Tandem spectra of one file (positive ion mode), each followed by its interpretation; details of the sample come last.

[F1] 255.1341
70.0671 26
82.0662 25
84.0815 195 C5H10N+
94.0651 43 C6H8N+
96.0800 34
105.0663 25
110.0686 24
118.0655 27
120.0811 98 C8H10N+
130.0871 29
131.0857 48 C10H11+
132.0806 78 C9H10N+
133.0875 148
134.0965 56 C9H12N+
143.0712 40
146.0945 90
147.0996 28
148.0769 43
148.1128 999 C10H14N+
149.1151 38
158.0965 61 C11H12N+
159.0918 29
160.1009 61
163.1235 57 C10H15N2+
164.1104 42
175.1234 231 C11H15N2+
176.1042 39
176.1260 40
191.1189 44 C11H15N2O+
Annotation: Ion C12H19N2O4+, likely [M+H]+ of C12H18N2O4; structure open. (p = 0.90). Elutes at 176 s.
Structure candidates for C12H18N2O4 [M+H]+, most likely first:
  pyrraline, NC(CCCCn1c(C=O)ccc1CO)C(=O)O: 30%
  none of these: 70%

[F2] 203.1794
67.0576 33
69.0702 36
79.0548 51 C6H7+
81.0701 120 C6H9+
91.0545 196 C7H7+
92.0599 34
93.0705 96 C7H9+
95.0856 104 C7H11+
105.0699 999 C8H9+
106.0741 54
107.0843 64
108.0873 40
109.1009 29
115.0535 59
117.0692 219 C9H9+
118.0766 77
119.0858 733 C9H11+
120.0893 49
121.1015 85 C9H13+
131.0849 178 C10H11+
132.0934 63
133.1010 283 C10H13+
134.1026 32
145.1018 274 C11H13+
146.1132 47
147.1169 583 C11H15+
148.1197 51
159.1193 95
160.1260 124
161.1304 131
203.1787 68 C15H23+ (precursor)
Annotation: Composition C15H23+; not identified further. (p = 1.00). Elutes at 359 s.

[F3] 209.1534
91.0544 201 C7H7+
93.0646 60
105.0690 146 C8H9+
107.0864 77 C8H11+
121.1020 108 C9H13+
123.0799 88 C8H11O+
131.0851 55 C10H11+
133.1020 85 C10H13+
135.0812 80 C9H11O+
151.1124 999 C10H15O+
Annotation: Composition C13H21O2+; not identified further. (p = 0.99). Elutes at 284 s.

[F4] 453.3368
93.0700 229 C7H9+
95.0853 355 C7H11+
105.0694 209 C8H9+
107.0862 523 C8H11+
109.1018 348 C8H13+
119.0854 413 C9H11+
121.1012 484 C9H13+
131.0852 288 C10H11+
133.1013 509 C10H13+
135.1172 347 C10H15+
145.1001 373
147.1162 402 C11H15+
149.1324 303 C11H17+
159.1164 820 C12H15+
161.1329 515 C12H17+
171.1169 406 C13H15+
173.1315 811
175.1474 408 C13H19+
185.1343 499
186.1359 215
187.1484 617 C14H19+
199.1477 283 C15H19+
201.1619 277
213.1630 543 C16H21+
214.1694 247
215.1790 459 C16H23+
227.1783 505
229.1948 999 C17H25+
241.1952 667 C18H25+
255.2104 314 C19H27+
295.2421 945 C22H31+
296.2463 251
313.2529 612 C22H33O+
435.3242 812
436.3295 425
453.3362 709 C30H45O3+ (precursor)
Annotation: Composition C30H45O3+; not identified further. (p = 1.00). Elutes at 488 s.

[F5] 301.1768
70.0652 86 C4H8N+
72.0811 79 C4H10N+
82.0649 57 C5H8N+
84.0820 67
86.0963 164 C5H12N+
110.0728 51
116.0695 107
124.1104 50
129.1022 60 C6H13N2O+
132.0671 122
133.1025 90
136.0751 98 C8H10NO+
143.1173 65 C7H15N2O+
144.0806 51 C10H10N+
150.1275 359 C10H16N+
151.1312 51
152.1403 83
159.1142 107
167.1556 349
168.1377 407 C10H18NO+
169.1716 268
196.1326 298 C11H18NO2+
197.1386 63
198.0481 52
209.1654 150 C12H21N2O+
211.1816 49
213.1605 504 C11H21N2O2+
214.1447 275 C11H20NO3+
222.1766 68
226.0914 49
237.1566 66
243.1129 231
255.1696 999 C13H23N2O3+
256.1738 153
259.1654 253 C12H23N2O4+
301.1741 292 C14H25N2O5+ (precursor)
Annotation: Ion C14H25N2O5+, likely [M+H]+ of C14H24N2O5; structure open. Class: Carboxylic acids and derivatives. (p = 0.93). Elutes at 178 s.

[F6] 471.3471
95.0856 218 C7H11+
107.0857 209 C8H11+
109.1012 219 C8H13+
119.0858 325 C9H11+
121.1011 212 C9H13+
133.1017 334 C10H13+
135.1163 236 C10H15+
145.1012 299 C11H13+
147.1166 303 C11H15+
149.1319 151 C11H17+
157.1013 170
159.1166 403 C12H15+
161.1322 382 C12H17+
171.1166 244 C13H15+
173.1328 579 C13H17+
175.1483 231 C13H19+
179.1432 176
185.1323 309 C14H17+
187.1483 406 C14H19+
191.1433 241 C13H19O+
199.1472 195
201.1639 276 C15H21+
213.1630 216 C16H21+
214.1710 166
215.1783 295
227.1793 378 C17H23+
229.1952 999 C17H25+
241.1961 390 C18H25+
247.2050 156 C17H27O+
255.2112 182 C19H27+
295.2422 428 C22H31+
297.2573 165 C22H33+
313.2523 282 C22H33O+
435.3255 376 C30H43O2+
436.3293 175
453.3377 217 C30H45O3+
Annotation: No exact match. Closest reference: Trametenolic acid, CC(C)=CCCC(C(=O)O)C1CCC2(C)C3=C(CCC12C)C1(C)CCC(O)C(C)(C)C1CC3 ([M+H]+ 457.3676), shifted by +13.9793 (+O -H2). Ion C30H47O4+, neutral C30H46O4. Suggests CH2 oxidized to a carbonyl. The scaffold is a hypothesis. Elutes at 488 s.

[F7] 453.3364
107.0858 170 C8H11+
109.1008 58 C8H13+
119.0866 151
121.1029 107
123.0805 61 C8H11O+
133.1030 75
135.1157 91
145.0997 86
147.1159 87
157.1013 71 C12H13+
159.1173 177 C12H15+
161.1319 116 C12H17+
163.1483 174 C12H19+
171.1176 111 C13H15+
173.1319 318 C13H17+
174.1388 77
175.1489 67 C13H19+
187.1488 134 C14H19+
201.1274 60 C14H17O+
201.1632 66 C15H21+
213.1628 65
225.1635 75 C17H21+
231.1748 70 C16H23O+
243.1738 122 C17H23O+
245.1896 88 C17H25O+
257.1896 84 C18H25O+
271.2066 117 C19H27O+
293.2249 104
309.2231 75
311.2367 999 C22H31O+
312.2402 333
313.2502 65
417.3135 60
435.3237 173
436.3298 84
453.3356 480 C30H45O3+ (precursor)
Annotation: Ion C30H45O3+, likely [M+H]+ of C30H44O3; structure open. Class: Prenol lipids. (p = 0.82). Elutes at 451 s.
Structure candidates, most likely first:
  CC(=CCCC(CO)C1CCC2(C)C3=C(CCC12C)C1(C)CCC(=O)C(C)(C)C1CC3)C(=O)O as [M+H-H2O]+: 9%
  CC(=CC=CC(C)C1CCC2(C)C3CCC4C(C)(C)C(=O)CCC45CC35CCC12C)C(=O)O as [M+H]+: 7%
  Ganodermalactone X, CC1=CCC(C(C)C2CCC3(C)C4=C(CCC23C)C2(C)CCC(=O)C(C)(C)C2CC4)OC1=O as [M+H]+: 7%
  none of these: 77%

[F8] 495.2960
70.0650 57 C4H8N+
82.0649 60 C5H8N+
86.0965 57 C5H12N+
98.0620 42
100.0778 41
112.1122 104 C7H14N+
116.0705 49 C5H10NO2+
120.0829 47
129.1030 63 C6H13N2O+
129.1396 36 C7H17N2+
136.0785 62
155.1179 149 C8H15N2O+
169.1324 39
171.1513 53
173.0921 46 C7H13N2O3+
189.0881 32
213.0916 35 C14H13O2+
225.0911 102 C15H13O2+
226.0909 33
253.0837 55 C14H11N3O2+•
256.1674 34
257.1954 42
271.0991 35 C19H13NO+•
272.1366 33
350.1827 51
351.1807 51 C20H23N4O2+
421.2112 121 C25H29N2O4+
422.2184 92
438.2415 34
452.2518 89
453.2487 37 C25H33N4O4+
466.2713 334 C27H36N3O4+
467.2694 114
478.2705 238 C28H36N3O4+
479.2660 43 C27H35N4O4+
495.2961 999 C28H39N4O4+ (precursor)
Annotation: Ion C28H39N4O4+, likely [M+H]+ of C28H38N4O4; structure open. (p = 0.90). Elutes at 209 s.
Structure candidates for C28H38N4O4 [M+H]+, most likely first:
  O=C1CC2NCCCNCCCCN(CCCN1)C(=O)CCc1ccc(O)c(c1)Oc1ccc2cc1 (in silico): 14%
  O=C1CC2NCCCNCCCCN(CCCN1)C(=O)C(Cc1ccc(O)cc1)c1cc2ccc1O (in silico): 3%
  none of these: 83%

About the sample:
Source: Acinonyx jubatus
Acquired on: maXis
Time: DAY 16
Material: feces
Method: C18 positive ESI maXis
Health: healthy
Treatment: diet change to new meat diet
Dataset: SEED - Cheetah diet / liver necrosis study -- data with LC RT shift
